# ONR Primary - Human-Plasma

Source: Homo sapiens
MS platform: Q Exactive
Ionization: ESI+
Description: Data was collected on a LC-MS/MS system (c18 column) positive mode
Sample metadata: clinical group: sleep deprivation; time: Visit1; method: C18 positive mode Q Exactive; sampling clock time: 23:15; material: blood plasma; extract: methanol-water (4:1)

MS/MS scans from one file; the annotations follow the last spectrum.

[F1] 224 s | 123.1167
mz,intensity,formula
81.070,999,C6H9+
123.117,357,C9H15+ (precursor)
79.018,137,
67.054,131,C5H7+
95.085,110,C7H11+
79.054,80,C6H7+
88.023,79,
100.024,49,
56.965,49,
57.070,44,C4H9+
82.073,35,
55.055,18,
[F2] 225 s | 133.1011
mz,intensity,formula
105.070,999,C8H9+
133.101,849,C10H13+ (precursor)
91.054,276,C7H7+
131.085,61,
79.054,31,
106.073,26,
55.055,21,
86.097,16,
72.081,16,
112.130,14,
90.874,13,
[F3] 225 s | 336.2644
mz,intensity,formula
336.264,999,C19H34N3O2+ (precursor)
69.045,603,C3H5N2+
319.237,73,C19H31N2O2+
244.217,38,
331.962,36,
81.070,34,C6H9+
319.203,33,
318.205,33,
[F4] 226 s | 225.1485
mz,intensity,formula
225.149,999,C13H21O3+ (precursor)
95.085,112,C7H11+
165.127,104,C11H17O+
81.070,91,C6H9+
162.007,70,
161.132,62,C12H17+
109.100,52,C8H13+
148.063,50,
119.086,47,C9H11+
66.992,39,
[F5] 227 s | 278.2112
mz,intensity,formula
278.211,999,C17H28NO2+ (precursor)
260.201,390,C17H26NO+
80.948,232,
[F6] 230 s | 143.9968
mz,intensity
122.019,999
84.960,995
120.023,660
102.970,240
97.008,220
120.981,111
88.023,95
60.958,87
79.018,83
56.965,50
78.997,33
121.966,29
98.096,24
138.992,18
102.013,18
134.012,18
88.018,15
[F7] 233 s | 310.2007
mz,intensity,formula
85.028,999,C4H5O2+
310.200,312,C17H28NO4+ (precursor)
156.077,167,
156.011,125,
121.101,49,C9H13+
251.128,46,C14H19O4+
108.044,36,
81.070,34,
93.070,30,
220.257,26,
74.893,23,
[F8] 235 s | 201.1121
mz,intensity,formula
111.044,999,C6H7O2+
55.055,985,C4H7+
129.054,942,C6H9O3+
101.060,833,C5H9O2+
147.065,447,C6H11O4+
83.049,214,C5H7O+
201.111,182,C10H17O4+ (precursor)
183.101,110,C10H15O3+
73.065,36,
190.878,28,
78.964,27,
109.962,27,
56.925,22,
[F9] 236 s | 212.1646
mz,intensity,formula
166.159,999,C11H20N+
212.164,792,C12H22NO2+ (precursor)
149.132,410,C11H17+
83.086,366,C6H11+
93.070,306,C7H9+
107.085,276,C8H11+
81.070,267,C6H9+
69.070,253,C5H9+
67.054,169,C5H7+
121.101,158,C9H13+
194.117,126,
184.169,121,C11H22NO+
95.085,114,C7H11+
111.080,77,C7H11O+
167.142,71,C11H19O+
159.117,66,C12H15+
97.065,53,C6H9O+
100.076,45,C5H10NO+
88.953,43,
109.101,37,
194.153,37,
72.081,37,
97.101,36,
88.076,36,
55.055,34,
84.081,33,
150.137,32,
57.070,32,
62.943,30,
156.836,29,
[F10] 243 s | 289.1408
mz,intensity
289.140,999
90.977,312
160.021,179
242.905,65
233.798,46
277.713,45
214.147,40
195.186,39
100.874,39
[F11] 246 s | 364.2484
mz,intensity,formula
364.248,999,C21H34NO4+ (precursor)
346.238,230,C21H32NO3+
332.222,169,C20H30NO3+
314.212,49,C20H28NO2+
347.246,34,C21H33NO3+•
356.788,31,
62.049,29,
[F12] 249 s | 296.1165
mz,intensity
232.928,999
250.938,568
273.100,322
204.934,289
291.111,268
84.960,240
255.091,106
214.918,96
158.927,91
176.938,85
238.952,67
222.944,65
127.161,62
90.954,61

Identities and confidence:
F1 (123.1167): Ion formula C9H15+; adduct and structure open.
F2 (133.1011): Ion formula C10H13+; adduct and structure open.
F3 (336.2644): C19H34N3O2+; most likely C19H33N3O2 as [M+H]+. No structure assigned.
Ranked candidates for C19H33N3O2 [M+H]+: NC(=O)CCCCCCCCCCCCCCC(=O)n1ccnc1 (in silico): 0.12 | 11-amino-4-(1H-pyrrol-2-ylamino)pentadec-2-enoic acid, CCCCC(N)CCCCCCC(C=CC(=O)O)Nc1ccc[nH]1: 0.04 | other: 0.84
F4 (225.1485): Ion formula C13H21O3+; adduct and structure open.
Ranked candidates for C13H20O3 [M+H]+: 3-non-8-enyloxolane-2,5-dione, C=CCCCCCCCC1CC(=O)OC1=O: 0.21 | Furfuryl octanoate, CCCCCCCC(=O)OCc1ccco1: 0.04 | other: 0.75
F5 (278.2112): Ion formula C17H28NO2+; adduct and structure open.
F6 (143.9968): No confident match or formula.
F7 (310.2007): Ion formula C17H28NO4+; adduct and structure open. Class: Fatty Acyls.
F8 (201.1121): Ion formula C10H17O4+; adduct and structure open.
F9 (212.1646): Ion formula C12H22NO2+; adduct and structure open.
F10 (289.1408): Unknown.
F11 (364.2484): C21H34NO4+; most likely C21H33NO4 as [M+H]+. No structure assigned. Class: Prenol lipids.
Ranked candidates for C21H33NO4 [M+H]+: CCN1CC2CCC(OC)C34C2CC(C13)C1(O)CC(O)C2CC4C1C2O (in silico): 0.06 | COC1CC2(O)C3CC4C5(C)CCC(O)C4(C4CC1C(O)C42)C3N(C)C5 (in silico): 0.05 | other: 0.89
F12 (296.1165): Unassigned.
